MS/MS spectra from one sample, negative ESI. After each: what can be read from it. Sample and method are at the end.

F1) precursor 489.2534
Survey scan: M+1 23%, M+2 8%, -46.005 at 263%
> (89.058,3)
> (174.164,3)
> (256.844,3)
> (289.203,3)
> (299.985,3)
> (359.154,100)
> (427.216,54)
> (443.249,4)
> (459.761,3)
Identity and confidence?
Formula only (level 4): ion C24H41O8S-; adduct uncertain. Observed at 9.0 min. Collision energy 30.
Annotated peaks: 443.249 C23H39O6S-; 427.216 C22H35O6S-; 359.154 C17H27O6S-

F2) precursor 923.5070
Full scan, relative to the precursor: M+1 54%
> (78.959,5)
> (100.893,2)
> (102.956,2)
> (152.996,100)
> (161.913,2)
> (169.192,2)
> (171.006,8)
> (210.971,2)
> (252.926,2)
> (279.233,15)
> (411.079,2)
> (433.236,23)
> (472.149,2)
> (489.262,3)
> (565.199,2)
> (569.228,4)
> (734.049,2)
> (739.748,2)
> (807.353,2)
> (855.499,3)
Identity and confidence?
Tentative: *OCC(O)COP(=O)(O)OCC(O)COP(=O)(O)OCC(O)CO* with * = 2 chains, 36:4 in total (C45H82O15P2, [M-H]-). Sum composition; the individual chains are not resolved. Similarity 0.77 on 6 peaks. Observed at 9.1 min. Collision energy 30.
Annotated peaks: 489.262 C24H42O8P-; 433.236 C21H38O7P-; 279.233 C18H31O2-; 171.006 C3H8O6P-; 152.996 C3H6O5P-; 78.959 O3P-

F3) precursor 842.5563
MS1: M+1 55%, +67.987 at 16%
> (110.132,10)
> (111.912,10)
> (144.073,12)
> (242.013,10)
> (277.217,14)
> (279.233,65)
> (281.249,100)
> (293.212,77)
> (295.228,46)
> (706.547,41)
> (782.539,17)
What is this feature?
Lipid PC 36:4;O (C44H80NO9P, [M+HCOO]-); chains and positions are not fixed. Observed at 9.0 min. Collision energy 30.
Annotated peaks: 295.228 C18H31O3-; 293.212 C18H29O3-; 281.249 C18H33O2-; 279.233 C18H31O2-; 277.217 C18H29O2-; 242.013 C13H7O3P-•

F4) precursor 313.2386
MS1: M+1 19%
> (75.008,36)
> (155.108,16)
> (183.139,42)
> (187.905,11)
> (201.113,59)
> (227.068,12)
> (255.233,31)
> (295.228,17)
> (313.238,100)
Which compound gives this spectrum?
Composition C18H33O4-; not identified further. Observed at 9.0 min. Collision energy 30.
Annotated peaks: 313.238 C18H33O4- precursor; 295.228 C18H31O3-; 255.233 C16H31O2-; 201.113 C10H17O4-; 183.139 C11H19O2-; 155.108 C9H15O2-; 75.008 C2H3O3-

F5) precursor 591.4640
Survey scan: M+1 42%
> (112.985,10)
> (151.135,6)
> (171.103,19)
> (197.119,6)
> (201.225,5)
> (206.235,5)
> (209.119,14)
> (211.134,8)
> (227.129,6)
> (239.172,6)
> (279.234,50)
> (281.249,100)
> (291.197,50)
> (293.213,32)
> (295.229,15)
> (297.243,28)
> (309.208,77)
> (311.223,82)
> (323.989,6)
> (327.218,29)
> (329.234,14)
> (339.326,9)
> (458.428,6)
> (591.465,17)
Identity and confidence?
C36H63O6-; most likely C36H64O6 as [M-H]-. No structure assigned. Observed at 9.1 min. Collision energy 30.
Candidates for C36H64O6 [M-H]-, with the chance of each: CCCCCCCCC=CCCCCCCC(OC(=O)CCCCCCCC=CCCCCCCCC(=O)O)C(=O)O (0.11); 12-(12-hydroxy-2-oxooctadec-9-enoyl)oxyoctadec-9-enoic acid, CCCCCCC(O)CC=CCCCCCCC(=O)C(=O)OC(CC=CCCCCCCCC(=O)O)CCCCCC (0.09); CCCCCC=CCC=CCCCCCCCC(=O)OC(C=CC(CCCCCCCC(=O)O)OO)CCCCCC (in silico) (0.03); other (0.77)
Annotated peaks: 591.465 C36H63O6- precursor; 339.326 C22H43O2-; 329.234 C18H33O5-; 327.218 C18H31O5-; 311.223 C18H31O4-; 309.208 C18H29O4-; 297.243 C18H33O3-; 295.229 C18H31O3-; 293.213 C18H29O3-; 291.197 C18H27O3-; 281.249 C18H33O2-; 279.234 C18H31O2-; 227.129 C12H19O4-; 211.134 C12H19O3-; 209.119 C12H17O3-; 197.119 C11H17O3-; 171.103 C9H15O3-

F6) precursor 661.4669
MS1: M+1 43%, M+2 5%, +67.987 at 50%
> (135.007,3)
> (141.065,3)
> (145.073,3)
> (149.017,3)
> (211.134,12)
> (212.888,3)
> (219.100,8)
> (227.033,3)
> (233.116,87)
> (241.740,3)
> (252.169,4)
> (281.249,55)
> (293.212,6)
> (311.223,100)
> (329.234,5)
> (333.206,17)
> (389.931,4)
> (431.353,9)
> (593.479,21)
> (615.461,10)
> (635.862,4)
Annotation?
Composition C37H66NaO8-; not identified further. Another ion of the same compound would help confirm this. Observed at 9.1 min. Collision energy 30.
Annotated peaks: 615.461 C36H64NaO6-; 431.353 C28H47O3-; 333.206 C18H30NaO4-; 329.234 C18H33O5-; 311.223 C18H31O4-; 293.212 C18H29O3-; 281.249 C18H33O2-; 233.116 C12H18NaO3-; 219.100 C11H16NaO3-; 211.134 C12H19O3-

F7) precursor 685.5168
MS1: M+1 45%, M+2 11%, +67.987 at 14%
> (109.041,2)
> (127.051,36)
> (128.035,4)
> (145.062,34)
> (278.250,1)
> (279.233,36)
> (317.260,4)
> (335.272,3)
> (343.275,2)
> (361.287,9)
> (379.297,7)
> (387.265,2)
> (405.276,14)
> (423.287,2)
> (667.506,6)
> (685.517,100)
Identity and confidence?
Composition C41H69N2O6-; not identified further. Class: Carboxylic acids and derivatives. Observed at 9.1 min. Collision energy 30.
Annotated peaks: 685.517 C41H69N2O6- precursor; 667.506 C41H67N2O5-; 423.287 C23H39N2O5-; 405.276 C23H37N2O4-; 387.265 C23H35N2O3-; 379.297 C22H39N2O3-; 361.287 C22H37N2O2-; 343.275 C22H35N2O-; 335.272 C20H35N2O2-; 317.260 C20H33N2O-; 279.233 C18H31O2-; 145.062 C5H9N2O3-; 128.035 C5H6NO3-; 127.051 C5H7N2O2-; 109.041 C5H5N2O-

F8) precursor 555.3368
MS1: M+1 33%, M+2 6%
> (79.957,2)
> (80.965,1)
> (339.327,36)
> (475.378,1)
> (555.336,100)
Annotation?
C30H51O7S-; most likely C30H52O7S as [M-H]-. No structure assigned. Observed at 9.0 min. Collision energy 30.
Annotated peaks: 555.336 C30H51O7S- precursor; 339.327 C22H43O2-

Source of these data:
Organism: Helicoverpa armigera
Acquired on: Thermo Fusion Tribrid Orbitrap
Time: mid response (12-24 h)
Treatment: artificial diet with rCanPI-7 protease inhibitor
Method: negative mode
Material: whole larvae
Medium: artificial diet
Sample: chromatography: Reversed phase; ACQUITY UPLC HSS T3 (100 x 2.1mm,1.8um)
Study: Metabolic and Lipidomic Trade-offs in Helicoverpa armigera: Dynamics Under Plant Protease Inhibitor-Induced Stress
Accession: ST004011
